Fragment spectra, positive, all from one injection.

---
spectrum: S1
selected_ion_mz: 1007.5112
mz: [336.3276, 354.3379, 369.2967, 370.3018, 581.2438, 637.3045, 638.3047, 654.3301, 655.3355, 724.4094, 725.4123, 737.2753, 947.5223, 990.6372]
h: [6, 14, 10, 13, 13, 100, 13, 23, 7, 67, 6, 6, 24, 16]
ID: Unassigned. It comes off at 163 s.

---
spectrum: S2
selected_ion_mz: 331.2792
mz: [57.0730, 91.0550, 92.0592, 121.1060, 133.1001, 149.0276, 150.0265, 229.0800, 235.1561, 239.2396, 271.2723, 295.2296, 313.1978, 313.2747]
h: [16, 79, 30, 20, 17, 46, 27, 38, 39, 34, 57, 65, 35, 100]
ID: No annotation. It comes off at 164 s.

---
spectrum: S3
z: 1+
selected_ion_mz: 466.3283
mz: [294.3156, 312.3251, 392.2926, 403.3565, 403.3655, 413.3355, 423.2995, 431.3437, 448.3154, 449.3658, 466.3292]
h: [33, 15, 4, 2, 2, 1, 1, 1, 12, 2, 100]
label: ["C20H40N+", "C20H42NO+", "C20H43NO4P+ (C3H6O2 lost)", null, null, null, null, null, null, null, "C23H49NO6P+ precursor"]
ID: C23H49NO6P+; most likely C23H48NO6P as [M+H]+. No structure assigned. Class: Glycerophospholipids. It comes off at 174 s.

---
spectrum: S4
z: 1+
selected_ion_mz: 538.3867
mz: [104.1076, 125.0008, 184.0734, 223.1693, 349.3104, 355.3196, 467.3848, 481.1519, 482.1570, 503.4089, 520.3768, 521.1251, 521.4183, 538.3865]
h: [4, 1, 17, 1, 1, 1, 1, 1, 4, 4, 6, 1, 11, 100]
label: ["C5H14NO+", "C2H6O4P+", "C5H15NO4P+", "C14H23O2+", null, "C22H43O3+", "C25H56O5P+ (C2HNO2 lost)", null, null, null, "C27H55NO6P+ (H2O lost)", null, null, "C27H57NO7P+ precursor"]
ID: Lipid: LPC 19:0 (C27H56NO7P, [M+H]+). It comes off at 175 s.

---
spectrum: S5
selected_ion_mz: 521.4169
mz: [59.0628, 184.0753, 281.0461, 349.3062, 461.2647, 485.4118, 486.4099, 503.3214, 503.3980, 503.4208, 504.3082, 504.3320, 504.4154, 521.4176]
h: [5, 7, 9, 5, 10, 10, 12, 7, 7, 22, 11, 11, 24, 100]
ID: Not annotated. It comes off at 178 s.

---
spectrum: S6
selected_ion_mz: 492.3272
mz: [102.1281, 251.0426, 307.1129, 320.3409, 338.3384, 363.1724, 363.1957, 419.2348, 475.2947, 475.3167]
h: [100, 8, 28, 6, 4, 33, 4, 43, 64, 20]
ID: No annotation. It comes off at 182 s.

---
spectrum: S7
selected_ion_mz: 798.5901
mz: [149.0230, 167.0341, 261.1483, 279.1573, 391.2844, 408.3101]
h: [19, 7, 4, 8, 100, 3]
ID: Not annotated. It comes off at 204 s.

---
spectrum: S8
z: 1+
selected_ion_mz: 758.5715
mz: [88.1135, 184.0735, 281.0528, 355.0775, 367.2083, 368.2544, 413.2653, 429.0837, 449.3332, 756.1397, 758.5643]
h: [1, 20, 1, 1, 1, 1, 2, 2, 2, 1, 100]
label: [null, "C5H15NO4P+", null, null, null, "C17H39NO5P+", "C19H42O7P+", null, null, null, "C42H81NO8P+ precursor"]
ID: [M+H]+ of PC 34:2, C42H80NO8P (rule-based lipid annotation). Sum composition; the individual chains are not resolved. It comes off at 217 s.

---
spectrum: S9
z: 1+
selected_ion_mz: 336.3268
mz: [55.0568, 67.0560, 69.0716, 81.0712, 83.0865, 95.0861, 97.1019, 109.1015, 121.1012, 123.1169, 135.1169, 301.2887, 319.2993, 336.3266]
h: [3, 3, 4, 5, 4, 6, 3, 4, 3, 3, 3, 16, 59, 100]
label: [null, null, null, null, "C6H11+", "C7H11+", "C7H13+", "C8H13+", "C9H13+", "C9H15+", "C10H15+", "C22H37+ (H2O + NH3 lost)", "C22H39O+ (NH3 lost)", "C22H42NO+ precursor"]
ID: The ion is C22H42NO+. It comes off at 232 s.

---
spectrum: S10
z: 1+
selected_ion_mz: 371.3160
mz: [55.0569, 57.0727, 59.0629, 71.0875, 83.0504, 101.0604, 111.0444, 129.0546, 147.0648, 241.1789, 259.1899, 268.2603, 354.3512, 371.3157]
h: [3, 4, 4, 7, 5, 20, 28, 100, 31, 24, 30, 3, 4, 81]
label: [null, null, null, null, null, "C5H9O2+", "C6H7O2+", "C6H9O3+", "C6H11O4+", "C14H25O3+ (*C(=O)CCCCC(=O)OCC(CC)CCCC)", "C14H27O4+ (*OC(=O)CCCCC(=O)OCC(CC)CCCC)", null, null, "C22H43O4+ precursor"]
ID: Di(2-ethylhexyl) adipate, C22H42O4, [M+H]+, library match (level 2). SMILES CCCCC(CC)COC(=O)CCCCC(=O)OCC(CC)CCCC. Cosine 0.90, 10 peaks. It comes off at 254 s.

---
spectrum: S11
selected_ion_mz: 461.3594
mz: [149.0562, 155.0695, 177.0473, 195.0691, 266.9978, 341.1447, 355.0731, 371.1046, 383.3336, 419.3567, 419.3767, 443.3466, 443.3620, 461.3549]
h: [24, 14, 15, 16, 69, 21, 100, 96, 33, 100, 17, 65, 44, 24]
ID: Not annotated. It comes off at 264 s.

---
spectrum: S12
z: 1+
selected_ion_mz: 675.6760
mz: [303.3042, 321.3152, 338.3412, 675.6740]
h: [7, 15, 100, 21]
label: ["C22H39+", "C22H41O+", "C22H44NO+", "C44H87N2O2+ precursor"]
ID: The ion is C44H87N2O2+. It comes off at 270 s.

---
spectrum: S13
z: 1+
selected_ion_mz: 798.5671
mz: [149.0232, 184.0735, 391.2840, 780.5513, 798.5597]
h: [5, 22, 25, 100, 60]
label: ["C8H5O3+", "C5H15NO4P+", "C24H39O4+", "C44H79NO8P+ (H2O lost)", "C44H81NO9P+ precursor"]
ID: C44H81NO9P+; most likely C44H80NO9P as [M+H]+. No structure assigned. Class: Glycerophospholipids. It comes off at 273 s.

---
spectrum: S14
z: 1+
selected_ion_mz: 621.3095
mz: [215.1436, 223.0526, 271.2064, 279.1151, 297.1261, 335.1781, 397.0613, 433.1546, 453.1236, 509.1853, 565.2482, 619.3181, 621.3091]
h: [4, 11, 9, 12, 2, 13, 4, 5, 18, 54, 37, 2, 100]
label: ["C15H19O+", "C11H12O3P+", "C19H27O+", "C15H20O3P+", null, null, "C17H19O7P2+", "C19H31O7P2+", "C21H27O7P2+", "C25H35O7P2+", "C29H43O7P2+ (C4H8 lost)", null, "C33H51O7P2+ precursor"]
ID: C33H51O7P2+; most likely C33H50O7P2 as [M+H]+. No structure assigned. It comes off at 282 s.
Possible structures for C33H50O7P2 [M+H]+ (probability): 0.30 CC(C)(C)c1ccc(OP2OCC3(CO2)COP(=O)(Oc2ccc(C(C)(C)C)cc2C(C)(C)C)OC3)c(C(C)(C)C)c1; 0.04 CC(C)(C)c1ccc(OP2(=O)OCC3(CO2)COP(=O)(c2ccc(C(C)(C)C)cc2C(C)(C)C)OC3)c(C(C)(C)C)c1 (in silico); 0.66 none of these

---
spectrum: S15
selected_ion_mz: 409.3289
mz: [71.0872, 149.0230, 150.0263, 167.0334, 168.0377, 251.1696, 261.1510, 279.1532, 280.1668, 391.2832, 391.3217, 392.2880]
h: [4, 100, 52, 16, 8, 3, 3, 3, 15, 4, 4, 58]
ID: Unassigned. It comes off at 299 s.

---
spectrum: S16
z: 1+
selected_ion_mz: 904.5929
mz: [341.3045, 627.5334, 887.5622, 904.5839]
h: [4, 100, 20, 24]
label: ["C21H41O3+", "C41H71O4+", "C47H84O13P+ (NH3 lost)", "C47H87NO13P+ precursor"]
ID: C47H87NO13P+; most likely C47H83O13P as [M+NH4]+. No structure assigned. It comes off at 358 s.

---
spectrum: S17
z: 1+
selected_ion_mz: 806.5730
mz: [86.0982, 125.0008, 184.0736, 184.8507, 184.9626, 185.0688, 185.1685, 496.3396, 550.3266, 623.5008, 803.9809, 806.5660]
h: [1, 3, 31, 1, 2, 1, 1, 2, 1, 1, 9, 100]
label: [null, "C2H6O4P+", "C5H15NO4P+", null, null, null, null, null, "C30H49NO6P+", null, null, "C46H81NO8P+ precursor"]
ID: Fragments are those of a phosphatidylcholine. Mass fits PC 38:6, C46H80NO8P, as [M+H]+. It comes off at 368 s.

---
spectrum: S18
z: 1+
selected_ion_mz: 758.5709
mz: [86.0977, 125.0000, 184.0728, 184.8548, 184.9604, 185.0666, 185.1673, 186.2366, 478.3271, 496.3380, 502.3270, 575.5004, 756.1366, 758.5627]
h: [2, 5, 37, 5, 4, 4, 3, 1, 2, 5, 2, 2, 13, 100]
label: [null, "C2H6O4P+", "C5H15NO4P+", null, null, null, null, null, "C24H49NO6P+", "C24H51NO7P+", "C26H49NO6P+", "C37H67O4+", null, "C42H81NO8P+ precursor"]
ID: phosphatidylcholine; PC 34:2; C42H80NO8P; [M+H]+. It comes off at 374 s.

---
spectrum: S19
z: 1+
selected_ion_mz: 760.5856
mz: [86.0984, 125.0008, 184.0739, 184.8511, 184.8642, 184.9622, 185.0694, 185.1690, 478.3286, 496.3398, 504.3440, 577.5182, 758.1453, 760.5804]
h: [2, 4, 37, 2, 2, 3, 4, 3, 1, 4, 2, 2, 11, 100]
label: [null, "C2H6O4P+", "C5H15NO4P+", null, null, null, null, null, null, "C24H51NO7P+", "C26H51NO6P+", "C37H69O4+", null, "C42H83NO8P+ precursor"]
ID: Lipid: PC 34:1 (C42H82NO8P, [M+H]+). It comes off at 400 s.

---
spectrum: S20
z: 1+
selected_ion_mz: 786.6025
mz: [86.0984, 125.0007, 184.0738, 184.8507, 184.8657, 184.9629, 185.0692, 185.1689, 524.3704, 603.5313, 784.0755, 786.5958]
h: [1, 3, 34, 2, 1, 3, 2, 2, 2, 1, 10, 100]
label: [null, "C2H6O4P+", "C5H15NO4P+", null, null, null, null, null, "C26H55NO7P+", null, null, "C44H85NO8P+ precursor"]
ID: [M+H]+ of PC 36:2, C44H84NO8P (rule-based lipid annotation). It comes off at 410 s.

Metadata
Run details: run type: pooled QC; method: reversed phase LC-QTOF
Data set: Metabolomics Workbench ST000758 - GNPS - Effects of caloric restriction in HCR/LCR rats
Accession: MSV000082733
